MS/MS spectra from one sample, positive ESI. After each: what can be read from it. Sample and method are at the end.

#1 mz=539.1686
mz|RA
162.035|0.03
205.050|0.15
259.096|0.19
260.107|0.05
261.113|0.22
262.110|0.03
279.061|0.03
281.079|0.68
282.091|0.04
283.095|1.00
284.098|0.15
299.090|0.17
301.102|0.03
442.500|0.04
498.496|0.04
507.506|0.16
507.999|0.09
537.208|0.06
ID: The ion is C30H28NaO8+. It comes off at 305 s.
Assigned peaks: 205.050 C11H9O4+; 261.113 C15H17O4+; 283.095 C15H16NaO4+

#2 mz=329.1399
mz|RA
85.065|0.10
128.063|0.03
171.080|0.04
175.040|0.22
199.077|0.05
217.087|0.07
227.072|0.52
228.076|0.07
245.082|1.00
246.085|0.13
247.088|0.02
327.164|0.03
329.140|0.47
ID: The ion is C19H21O5+. It comes off at 352 s.
Assigned peaks: 85.065 C5H9O+; 175.040 C10H7O3+ (loss of C9H14O2); 199.077 C13H11O2+ (loss of C6H10O3); 217.087 C13H13O3+ (loss of C6H8O2); 227.072 C14H11O3+ (loss of C5H10O2); 245.082 C14H13O4+ (loss of C5H8O); 329.140 C19H21O5+ (precursor)
Possible structures for C19H22O6 [M+H-H2O]+ (probability): CC(C)CC(=O)OC1C(O)c2c(ccc3ccc(=O)oc23)OC1(C)C (0.13); something else (0.87)

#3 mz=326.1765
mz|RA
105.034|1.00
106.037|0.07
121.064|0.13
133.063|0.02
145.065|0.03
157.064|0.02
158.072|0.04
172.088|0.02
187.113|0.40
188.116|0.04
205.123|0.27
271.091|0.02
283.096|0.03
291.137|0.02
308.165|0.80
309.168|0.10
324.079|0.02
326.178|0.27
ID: C20H24NO3+; most likely C20H23NO3 as [M+H]+. No structure assigned. It comes off at 319 s.
Assigned peaks: 105.034 C7H5O+; 121.064 C8H9O+; 187.113 C13H15O+ (loss of C7H9NO2); 205.123 C13H17O2+ (loss of C7H7NO); 308.165 C20H22NO2+ (loss of H2O); 326.178 C20H24NO3+ (precursor)

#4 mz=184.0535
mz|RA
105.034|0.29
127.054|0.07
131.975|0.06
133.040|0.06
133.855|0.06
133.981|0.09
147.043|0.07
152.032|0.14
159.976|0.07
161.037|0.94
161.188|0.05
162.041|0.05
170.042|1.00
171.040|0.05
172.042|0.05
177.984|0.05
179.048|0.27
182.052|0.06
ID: Not annotated. It comes off at 336 s.

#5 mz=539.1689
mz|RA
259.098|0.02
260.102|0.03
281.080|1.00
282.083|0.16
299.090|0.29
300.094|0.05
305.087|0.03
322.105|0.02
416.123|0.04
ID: The ion is C30H28NaO8+. It comes off at 344 s.

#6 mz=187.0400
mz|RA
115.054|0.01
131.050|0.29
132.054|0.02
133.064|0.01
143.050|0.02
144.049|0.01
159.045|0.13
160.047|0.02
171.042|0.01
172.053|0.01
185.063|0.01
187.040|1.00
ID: C11H7O3+; most likely C11H6O3 as [M+H]+. No structure assigned. Likely class: Coumarins and derivatives. It comes off at 327 s.
Assigned peaks: 115.054 C9H7+ (loss of C2O3); 131.050 C9H7O+ (loss of C2O2); 143.050 C10H7O+ (loss of CO2); 159.045 C10H7O2+ (loss of CO); 187.040 C11H7O3+ (precursor)

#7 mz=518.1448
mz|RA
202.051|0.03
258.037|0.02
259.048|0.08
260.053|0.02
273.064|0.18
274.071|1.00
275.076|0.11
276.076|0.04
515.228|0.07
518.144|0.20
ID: C28H24NO9+; most likely C28H23NO9 as [M+H]+. No structure assigned. Likely class: Quinolines and derivatives. It comes off at 308 s.
Assigned peaks: 274.071 C14H12NO5+; 518.144 C28H24NO9+ (precursor)
Possible structures for C28H23NO9 [M+H]+ (probability): COc1cc(O)c2c(=O)c3ccc(O)c(OC4c5c(ccc6ccc(=O)oc56)OC(C)(C)C4O)c3[nH]c2c1 (0.25); Cn1c2cc(O)cc(O)c2c(=O)c2ccc(O)c(OC3c4c(ccc5ccc(=O)oc45)OC(C)(C)C3O)c21 (in silico) (0.03); something else (0.72)

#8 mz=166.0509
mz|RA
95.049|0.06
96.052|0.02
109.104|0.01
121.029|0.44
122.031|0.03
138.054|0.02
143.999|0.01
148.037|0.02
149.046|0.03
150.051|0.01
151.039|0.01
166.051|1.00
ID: The ion is C8H8NO3+. It comes off at 326 s.
Assigned peaks: 95.049 C6H7O+ (loss of C2HNO2); 121.029 C7H5O2+ (loss of CH3NO); 138.054 C7H8NO2+ (loss of CO); 166.051 C8H8NO3+ (precursor)

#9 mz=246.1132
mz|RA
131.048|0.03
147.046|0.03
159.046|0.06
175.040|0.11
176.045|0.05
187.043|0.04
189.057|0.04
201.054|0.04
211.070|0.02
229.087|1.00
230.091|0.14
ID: The ion is C14H16NO3+. Likely class: Coumarins and derivatives. It comes off at 328 s.
Assigned peaks: 159.046 C10H7O2+ (loss of C4H9NO); 175.040 C10H7O3+ (loss of C4H9N); 229.087 C14H13O3+ (loss of NH3)
Possible structures (probability): Seselin, CC1(C)C=Cc2c(ccc3ccc(=O)oc23)O1 as [M+NH4]+ (0.10); 3-amino-2,2-dimethyl-3,4-dihydropyrano[3,2-g]chromen-8-one, CC1(C)Oc2cc3oc(=O)ccc3cc2CC1N as [M+H]+ (0.08); 2,2-dimethylpyrano[3,2-h]chromen-9-one, CC1(C)C=Cc2ccc3ccc(=O)oc3c2O1 as [M+NH4]+ (0.04); angenomalin, C=C(C)C1Cc2c(ccc3ccc(=O)oc23)O1 as [M+NH4]+ (0.03); something else (0.75)

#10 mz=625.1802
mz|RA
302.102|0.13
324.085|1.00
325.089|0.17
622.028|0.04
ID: The ion is C32H30N2NaO10+. It comes off at 315 s.

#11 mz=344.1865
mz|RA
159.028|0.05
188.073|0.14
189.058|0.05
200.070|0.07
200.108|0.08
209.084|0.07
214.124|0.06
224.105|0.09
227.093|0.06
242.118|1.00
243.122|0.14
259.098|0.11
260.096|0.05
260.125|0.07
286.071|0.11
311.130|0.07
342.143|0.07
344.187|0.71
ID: The ion is C20H26NO4+. It comes off at 332 s.
Assigned peaks: 188.073 C11H10NO2+ (loss of C9H16O2); 200.070 C12H10NO2+ (loss of C8H16O2); 200.108 C13H14NO+ (loss of C7H12O3); 214.124 C14H16NO+ (loss of C6H10O3); 242.118 C15H16NO2+ (loss of C5H10O2); 259.098 C15H15O4+ (loss of C5H11N); 344.187 C20H26NO4+ (precursor)

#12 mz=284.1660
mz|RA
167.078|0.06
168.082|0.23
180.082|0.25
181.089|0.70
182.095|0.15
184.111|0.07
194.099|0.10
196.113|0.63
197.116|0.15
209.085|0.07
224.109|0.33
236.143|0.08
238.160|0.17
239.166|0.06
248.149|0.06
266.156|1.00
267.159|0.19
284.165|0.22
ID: C18H22NO2+; most likely C18H21NO2 as [M+H]+. No structure assigned. It comes off at 343 s.
Assigned peaks: 168.082 C12H10N+ (loss of C6H12O2); 180.082 C13H10N+ (loss of C5H12O2); 184.111 C13H14N+ (loss of C5H8O2); 196.113 C14H14N+ (loss of C4H8O2); 224.109 C15H14NO+ (loss of C3H8O); 236.143 C17H18N+ (loss of CH4O2); 238.160 C17H20N+ (loss of CH2O2); 266.156 C18H20NO+ (loss of H2O); 284.165 C18H22NO2+ (precursor)

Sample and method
Sample origin: Citrus sinensis
Mass spectrometer: maXis 4G
Study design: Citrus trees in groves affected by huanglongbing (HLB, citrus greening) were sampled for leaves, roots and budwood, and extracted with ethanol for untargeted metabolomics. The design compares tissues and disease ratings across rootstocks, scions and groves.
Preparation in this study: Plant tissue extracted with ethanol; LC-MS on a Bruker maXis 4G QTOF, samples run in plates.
Health: Survivor
Strain: Hamlin
Hlb disease rating: 1
Material: Roots
Genotype: rootstock: Swingle
Project: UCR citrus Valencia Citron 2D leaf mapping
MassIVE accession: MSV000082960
